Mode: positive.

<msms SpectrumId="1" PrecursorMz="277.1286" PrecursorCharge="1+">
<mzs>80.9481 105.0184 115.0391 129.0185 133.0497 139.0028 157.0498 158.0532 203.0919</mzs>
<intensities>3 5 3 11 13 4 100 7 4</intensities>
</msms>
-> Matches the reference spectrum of Triethyl citrate. Formula C12H20O7, ion [M+H]+, structure CCOC(=O)CC(O)(CC(=O)OCC)C(=O)OCC. Stereochemistry is not determined. It comes off at 3.5 min.
Peak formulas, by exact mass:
105.0184 C3H5O4+
115.0391 C5H7O3+
129.0185 C5H5O4+
133.0497 C5H9O4+
157.0498 C7H9O4+
203.0919 C9H15O5+

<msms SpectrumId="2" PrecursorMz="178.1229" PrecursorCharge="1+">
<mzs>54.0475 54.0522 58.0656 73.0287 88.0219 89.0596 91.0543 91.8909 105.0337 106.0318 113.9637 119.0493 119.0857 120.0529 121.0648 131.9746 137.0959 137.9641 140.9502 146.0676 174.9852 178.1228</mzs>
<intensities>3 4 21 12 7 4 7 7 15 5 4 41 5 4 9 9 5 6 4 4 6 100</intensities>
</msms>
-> The ion is C11H16NO+. (p = 1.00). It comes off at 3.1 min.
Ranked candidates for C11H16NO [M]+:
trimethyl(phenacyl)azanium, C[N+](C)(C)CC(=O)c1ccccc1: 0.32
other: 0.68
Peak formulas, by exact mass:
58.0656 C3H8N+
91.0543 C7H7+
105.0337 C7H5O+
119.0493 C8H7O+
119.0857 C9H11+
121.0648 C8H9O+
137.0959 C9H13O+
178.1228 C11H16NO+ (precursor)

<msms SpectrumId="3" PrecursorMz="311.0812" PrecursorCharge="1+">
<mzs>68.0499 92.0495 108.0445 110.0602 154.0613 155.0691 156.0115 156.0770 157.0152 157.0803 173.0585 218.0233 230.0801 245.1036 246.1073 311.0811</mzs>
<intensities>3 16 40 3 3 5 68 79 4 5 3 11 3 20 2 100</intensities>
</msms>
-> Level 2: Sulfadimethoxine | C12H14N4O4S | [M+H]+ | COc1cc(NS(=O)(=O)c2ccc(N)cc2)nc(OC)n1 Could also be Sulfadoxine (COc1ncnc(NS(=O)(=O)c2ccc(N)cc2)c1OC). It comes off at 3.2 min.
Peak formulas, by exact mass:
92.0495 C6H6N+
108.0445 C6H6NO+
110.0602 C6H8NO+
154.0613 C6H8N3O2+
156.0115 C6H6NO2S+
156.0770 C6H10N3O2+
218.0233 C6H8N3O4S+
245.1036 C12H13N4O2+
311.0811 C12H15N4O4S+ (precursor)

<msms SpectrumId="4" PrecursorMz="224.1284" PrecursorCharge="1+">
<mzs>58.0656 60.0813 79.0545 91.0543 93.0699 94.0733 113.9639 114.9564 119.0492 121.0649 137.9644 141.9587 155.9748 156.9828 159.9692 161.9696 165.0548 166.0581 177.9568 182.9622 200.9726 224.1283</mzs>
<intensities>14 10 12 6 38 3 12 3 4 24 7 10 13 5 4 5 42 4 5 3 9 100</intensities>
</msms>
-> The ion is C12H18NO3+. (p = 1.00). It comes off at 3.0 min.
Peak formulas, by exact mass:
58.0656 C3H8N+
60.0813 C3H10N+
79.0545 C6H7+
91.0543 C7H7+
93.0699 C7H9+
119.0492 C8H7O+
121.0649 C8H9O+
165.0548 C9H9O3+
224.1283 C12H18NO3+ (precursor)

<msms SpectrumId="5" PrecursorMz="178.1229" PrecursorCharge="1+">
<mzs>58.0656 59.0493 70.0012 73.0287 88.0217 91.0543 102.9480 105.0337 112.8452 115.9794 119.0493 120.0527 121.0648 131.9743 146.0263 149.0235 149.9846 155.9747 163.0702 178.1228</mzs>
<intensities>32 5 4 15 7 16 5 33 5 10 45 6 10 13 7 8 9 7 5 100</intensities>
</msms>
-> The ion is C11H16NO+. (p = 1.00). It comes off at 2.4 min.
Ranked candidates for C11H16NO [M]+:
trimethyl(phenacyl)azanium, C[N+](C)(C)CC(=O)c1ccccc1: 0.30
other: 0.70
Peak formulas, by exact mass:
58.0656 C3H8N+
59.0493 C3H7O+
91.0543 C7H7+
105.0337 C7H5O+
119.0493 C8H7O+
121.0648 C8H9O+
178.1228 C11H16NO+ (precursor)

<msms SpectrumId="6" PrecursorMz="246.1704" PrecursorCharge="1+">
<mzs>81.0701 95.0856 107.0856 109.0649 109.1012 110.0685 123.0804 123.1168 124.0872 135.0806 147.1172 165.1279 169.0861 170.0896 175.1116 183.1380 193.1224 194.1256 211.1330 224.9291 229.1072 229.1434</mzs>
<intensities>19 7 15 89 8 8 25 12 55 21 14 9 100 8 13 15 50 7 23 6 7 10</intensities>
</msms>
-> Ion C12H24NO4+, likely [M+NH4]+ of C12H20O4; structure open. (p = 0.94). It comes off at 2.9 min.
Peak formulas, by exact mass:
81.0701 C6H9+
95.0856 C7H11+
107.0856 C8H11+
109.0649 C7H9O+
109.1012 C8H13+
123.0804 C8H11O+
123.1168 C9H15+
135.0806 C9H11O+
147.1172 C11H15+
165.1279 C11H17O+
169.0861 C9H13O3+
175.1116 C12H15O+
183.1380 C11H19O2+
193.1224 C12H17O2+
211.1330 C12H19O3+
229.1434 C12H21O4+

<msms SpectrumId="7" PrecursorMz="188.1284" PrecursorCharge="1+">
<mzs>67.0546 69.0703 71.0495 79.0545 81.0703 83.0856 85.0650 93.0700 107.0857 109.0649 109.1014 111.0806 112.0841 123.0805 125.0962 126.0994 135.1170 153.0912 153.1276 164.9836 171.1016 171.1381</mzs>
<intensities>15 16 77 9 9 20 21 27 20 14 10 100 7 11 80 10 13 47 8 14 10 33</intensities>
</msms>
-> Ion C9H18NO3+, likely [M+NH4]+ of C9H14O3; structure open. (p = 0.90). It comes off at 2.3 min.
Peak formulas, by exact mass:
67.0546 C5H7+
69.0703 C5H9+
71.0495 C4H7O+
79.0545 C6H7+
81.0703 C6H9+
83.0856 C6H11+
85.0650 C5H9O+
93.0700 C7H9+
107.0857 C8H11+
109.0649 C7H9O+
109.1014 C8H13+
111.0806 C7H11O+
123.0805 C8H11O+
125.0962 C8H13O+
153.0912 C9H13O2+
171.1016 C9H15O3+

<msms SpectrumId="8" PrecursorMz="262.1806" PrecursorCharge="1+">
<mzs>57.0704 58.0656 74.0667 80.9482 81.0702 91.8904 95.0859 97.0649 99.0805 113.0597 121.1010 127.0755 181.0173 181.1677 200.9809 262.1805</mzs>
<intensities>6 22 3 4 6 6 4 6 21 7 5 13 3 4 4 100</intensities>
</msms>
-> The ion is C16H24NO2+. (p = 0.96). It comes off at 2.9 min.
Peak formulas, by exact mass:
57.0704 C4H9+
58.0656 C3H8N+
81.0702 C6H9+
95.0859 C7H11+
97.0649 C6H9O+
99.0805 C6H11O+
113.0597 C6H9O2+
121.1010 C9H13+
127.0755 C7H11O2+
262.1805 C16H24NO2+ (precursor)

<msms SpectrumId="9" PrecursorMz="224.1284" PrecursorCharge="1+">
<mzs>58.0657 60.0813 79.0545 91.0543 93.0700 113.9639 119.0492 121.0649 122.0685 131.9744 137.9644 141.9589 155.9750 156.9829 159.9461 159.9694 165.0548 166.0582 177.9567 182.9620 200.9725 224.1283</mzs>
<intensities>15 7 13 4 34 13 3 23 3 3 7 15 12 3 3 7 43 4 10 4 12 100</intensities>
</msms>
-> The ion is C12H18NO3+. (p = 1.00). It comes off at 2.5 min.
Peak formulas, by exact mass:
58.0657 C3H8N+
60.0813 C3H10N+
79.0545 C6H7+
91.0543 C7H7+
93.0700 C7H9+
119.0492 C8H7O+
121.0649 C8H9O+
165.0548 C9H9O3+
224.1283 C12H18NO3+ (precursor)

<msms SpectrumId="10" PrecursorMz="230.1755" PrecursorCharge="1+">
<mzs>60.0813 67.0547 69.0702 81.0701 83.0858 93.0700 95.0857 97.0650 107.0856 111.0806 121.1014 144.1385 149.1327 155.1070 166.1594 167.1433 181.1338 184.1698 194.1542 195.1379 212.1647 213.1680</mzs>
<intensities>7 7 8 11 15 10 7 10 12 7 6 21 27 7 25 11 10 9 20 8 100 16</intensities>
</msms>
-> The ion is C12H24NO3+. (p = 0.98). It comes off at 3.4 min.
Peak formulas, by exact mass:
60.0813 C3H10N+
67.0547 C5H7+
69.0702 C5H9+
81.0701 C6H9+
83.0858 C6H11+
93.0700 C7H9+
95.0857 C7H11+
97.0650 C6H9O+
107.0856 C8H11+
111.0806 C7H11O+
121.1014 C9H13+
144.1385 C8H18NO+
149.1327 C11H17+
155.1070 C9H15O2+
166.1594 C11H20N+
167.1433 C11H19O+
184.1698 C11H22NO+
194.1542 C12H20NO+
195.1379 C12H19O2+
212.1647 C12H22NO2+

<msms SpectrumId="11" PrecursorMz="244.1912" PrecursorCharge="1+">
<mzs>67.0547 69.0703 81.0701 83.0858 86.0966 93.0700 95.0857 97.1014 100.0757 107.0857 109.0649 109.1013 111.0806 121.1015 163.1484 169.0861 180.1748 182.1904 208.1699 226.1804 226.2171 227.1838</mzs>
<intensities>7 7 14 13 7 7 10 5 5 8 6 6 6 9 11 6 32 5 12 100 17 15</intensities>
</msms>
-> Ion C13H26NO3+, likely [M+H]+ of C13H25NO3; structure open. Class: Fatty Acyls. (p = 0.93). It comes off at 3.6 min.
Ranked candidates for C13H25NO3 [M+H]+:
13-amino-13-oxotridecanoic acid, NC(=O)CCCCCCCCCCCC(=O)O (in silico): 0.21
other: 0.79
Peak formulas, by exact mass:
67.0547 C5H7+
69.0703 C5H9+
81.0701 C6H9+
83.0858 C6H11+
86.0966 C5H12N+
93.0700 C7H9+
95.0857 C7H11+
97.1014 C7H13+
100.0757 C5H10NO+
107.0857 C8H11+
109.0649 C7H9O+
109.1013 C8H13+
111.0806 C7H11O+
121.1015 C9H13+
163.1484 C12H19+
180.1748 C12H22N+
182.1904 C12H24N+
208.1699 C13H22NO+
226.1804 C13H24NO2+

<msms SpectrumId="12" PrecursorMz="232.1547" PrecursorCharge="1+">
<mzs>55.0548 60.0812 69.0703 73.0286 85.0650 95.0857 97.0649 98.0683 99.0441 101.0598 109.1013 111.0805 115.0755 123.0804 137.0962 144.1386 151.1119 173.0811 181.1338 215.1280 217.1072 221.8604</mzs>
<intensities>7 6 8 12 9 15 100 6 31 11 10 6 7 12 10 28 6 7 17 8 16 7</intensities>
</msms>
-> The ion is C11H22NO4+. (p = 1.00). It comes off at 3.1 min.
Peak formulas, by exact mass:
55.0548 C4H7+
69.0703 C5H9+
73.0286 C3H5O2+
85.0650 C5H9O+
95.0857 C7H11+
97.0649 C6H9O+
99.0441 C5H7O2+
101.0598 C5H9O2+
109.1013 C8H13+
111.0805 C7H11O+
115.0755 C6H11O2+
123.0804 C8H11O+
137.0962 C9H13O+
151.1119 C10H15O+
173.0811 C8H13O4+
215.1280 C11H19O4+

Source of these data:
Acquired on: Q Exactive
Run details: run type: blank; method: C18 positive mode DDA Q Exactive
Title: Maternal Infant Mouse Antibiotics
